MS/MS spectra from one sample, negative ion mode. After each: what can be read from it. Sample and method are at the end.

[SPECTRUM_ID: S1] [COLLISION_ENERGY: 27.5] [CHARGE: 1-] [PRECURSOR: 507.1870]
59.0138 = 1000 C2H3O2-
69.0345 = 64 C4H5O-
71.0138 = 514 C3H3O2-
73.0294 = 245 C3H5O2-
83.0139 = 76 C4H3O2-
85.0295 = 209 C4H5O2-
88.9880 = 87 C2HO4-
89.0244 = 307 C3H5O3-
97.0294 = 73 C5H5O2-
101.0245 = 375 C4H5O3-
103.0401 = 271 C4H7O3-
108.0217 = 169 C6H4O2-•
119.0352 = 135 C4H7O4-
121.0295 = 143 C7H5O2-
125.0244 = 391 C6H5O3-
145.0505 = 48 C6H9O4-
163.0612 = 203 C6H11O5-
198.0686 = 286 C13H10O2-•
199.0763 = 797 C13H11O2-
247.0821 = 106 C10H15O7-
307.1035 = 104 C12H19O9-
507.1896 = 87 C25H31O11- (precursor)
END
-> Ion C25H31O11-, likely [M-H]- of C25H32O11; structure open.

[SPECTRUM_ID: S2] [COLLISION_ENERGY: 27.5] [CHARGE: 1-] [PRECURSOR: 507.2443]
55.0187 = 23
57.0344 = 21
59.0138 = 682 C2H3O2-
71.0138 = 323 C3H3O2-
73.0294 = 155 C3H5O2-
83.0138 = 64 C4H3O2-
85.0295 = 181 C4H5O2-
89.0244 = 29
95.0137 = 21
99.0087 = 54 C4H3O3-
101.0244 = 391 C4H5O3-
113.0244 = 171 C5H5O3-
125.0245 = 26
131.0351 = 316 C5H7O4-
143.0349 = 33
159.0294 = 40 C6H7O5-
161.0455 = 248 C6H9O5-
315.1810 = 1000 C16H27O6-
316.1840 = 29
447.2232 = 738 C21H35O10- (C2H4O2 lost)
448.2247 = 31
END
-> Ion formula C23H39O12-; adduct and structure open.

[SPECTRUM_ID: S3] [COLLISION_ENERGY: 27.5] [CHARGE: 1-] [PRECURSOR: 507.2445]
59.0138 = 1000 C2H3O2-
61.9883 = 69
71.0138 = 513 C3H3O2-
73.0295 = 230 C3H5O2-
85.0296 = 144 C4H5O2-
87.0086 = 70 C3H3O3-
89.0244 = 609 C3H5O3-
99.0088 = 122 C4H3O3-
101.0245 = 392 C4H5O3-
103.0400 = 72 C4H7O3-
113.0245 = 123 C5H5O3-
119.0351 = 99 C4H7O4-
125.0248 = 68 C6H5O3-
131.0350 = 105 C5H7O4-
149.0454 = 304 C5H9O5-
163.0609 = 217 C6H11O5-
179.0565 = 65 C6H11O6-
191.0559 = 60 C7H11O6-
211.1339 = 352 C12H19O3-
447.2238 = 603 C21H35O10- (C2H4O2 lost)
461.2374 = 115
463.2547 = 142 C22H39O10- (CO2 lost)
END
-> Ion formula C23H39O12-; adduct and structure open.

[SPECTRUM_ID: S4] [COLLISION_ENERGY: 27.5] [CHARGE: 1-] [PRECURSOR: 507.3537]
55.0188 = 30 C3H3O-
57.0345 = 30 C3H5O-
59.0138 = 213 C2H3O2-
71.0138 = 258 C3H3O2-
73.0295 = 116 C3H5O2-
83.0138 = 66 C4H3O2-
85.0295 = 158 C4H5O2-
87.0088 = 17 C3H3O3-
89.0244 = 14 C3H5O3-
95.0139 = 21 C5H3O2-
99.0088 = 41 C4H3O3-
101.0244 = 226 C4H5O3-
111.0087 = 45 C5H3O3-
113.0246 = 99 C5H5O3-
129.0195 = 15 C5H5O4-
137.0246 = 17 C7H5O3-
159.0297 = 25 C6H7O5-
161.0455 = 65 C6H9O5-
299.2578 = 25
345.3015 = 62 C20H41O4-
463.2541 = 24
507.3544 = 1000 C26H51O9- (precursor)
END
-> Ion formula C26H51O9-; adduct and structure open.

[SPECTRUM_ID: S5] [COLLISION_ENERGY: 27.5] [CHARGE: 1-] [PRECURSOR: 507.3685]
78.9590 = 37
97.0659 = 67 C6H9O-
152.9958 = 43
193.1233 = 21
221.1542 = 29
279.2328 = 233 C18H31O2-
373.2767 = 22
407.2802 = 24
427.3580 = 135 C29H47O2- (CH4O4 lost)
471.3475 = 1000 C30H47O4- (2 H2O lost)
472.3515 = 45
489.3583 = 268 C30H49O5- (H2O lost)
507.3687 = 169 C30H51O6- (precursor)
END
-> Ion C30H51O6-, likely [M-H]- of C30H52O6; structure open.
Ranked candidates for C30H52O6 [M-H]-: CC(CCC(=O)O)C1CCC2C3C(O)CC4CC(O)(CCCCCCO)CCC4(C)C3CC(O)C12C: 7%; CC(C)(CCCCC1CCCC(C=CC2CCCC(CCCCC(C)(C)C(=O)O)C2O)C1O)C(=O)O: 3%; none of these: 90%

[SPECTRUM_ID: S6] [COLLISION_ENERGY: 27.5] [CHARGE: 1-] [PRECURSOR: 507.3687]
61.9880 = 19
71.0138 = 27 C3H3O2-
97.0658 = 70 C6H9O-
125.0968 = 13 C8H13O-
179.1077 = 18 C11H15O2-
191.1080 = 51 C12H15O2-
207.1390 = 19 C13H19O2-
235.1347 = 30 C14H19O3-
237.1852 = 25 C15H25O2-
345.2419 = 15
363.2545 = 55 C22H35O4-
373.3091 = 19
387.3273 = 23 C26H43O2-
389.3431 = 14 C26H45O2-
415.3216 = 99 C27H43O3- (C3H8O3 lost)
419.3177 = 17 C26H43O4- (C4H8O2 lost)
433.3323 = 211 C27H45O4- (C3H6O2 lost)
447.3526 = 30
471.3464 = 67
489.3589 = 170 C30H49O5- (H2O lost)
490.3661 = 98 C30H50O5-•
507.3693 = 1000 C30H51O6- (precursor)
END
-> Ion formula C30H51O6-; adduct and structure open.

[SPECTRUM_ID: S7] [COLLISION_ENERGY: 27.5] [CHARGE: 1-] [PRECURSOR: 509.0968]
59.0137 = 84 C2H3O2-
71.0138 = 72 C3H3O2-
75.0087 = 78 C2H3O3-
79.9574 = 23
85.0294 = 69 C4H5O2-
89.0246 = 23
95.0138 = 27
96.9601 = 1000 HO4S-
99.0089 = 34
113.0247 = 102 C5H5O3-
125.0244 = 38
135.0816 = 32
149.0608 = 30
169.0142 = 27
179.0713 = 255 C10H11O3-
231.0508 = 31
249.0614 = 226 C9H13O8-
429.1400 = 352 C19H25O11- (SO3 lost)
509.0965 = 741 C19H25O14S- (precursor)
END
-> Ion formula probably C19H25O14S-.

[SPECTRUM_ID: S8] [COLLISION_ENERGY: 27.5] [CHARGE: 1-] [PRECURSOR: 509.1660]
59.0138 = 68 C2H3O2-
61.9884 = 52
125.0245 = 94 C6H5O3-
153.0193 = 68 C7H5O4-
161.0247 = 50 C9H5O3-
164.0114 = 84
178.9986 = 64
190.0275 = 81
192.0064 = 1000
193.0143 = 420 C9H5O5-
194.0219 = 108 C9H6O5-•
205.0135 = 67
206.0217 = 57
207.0297 = 738 C10H7O5-
222.0172 = 46
234.0167 = 253 C11H6O6-•
249.0404 = 214 C12H9O6-
309.0616 = 192 C14H13O8-
312.0489 = 50
319.0452 = 89 C15H11O8-
327.0720 = 259 C14H15O9-
509.1653 = 206 C24H29O12- (precursor)
END
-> Ion C24H29O12-, likely [M-H]- of C24H30O12; structure open.

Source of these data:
Organism listed for the study: Ardisia japonica
Acquired on: Q Exactive
Data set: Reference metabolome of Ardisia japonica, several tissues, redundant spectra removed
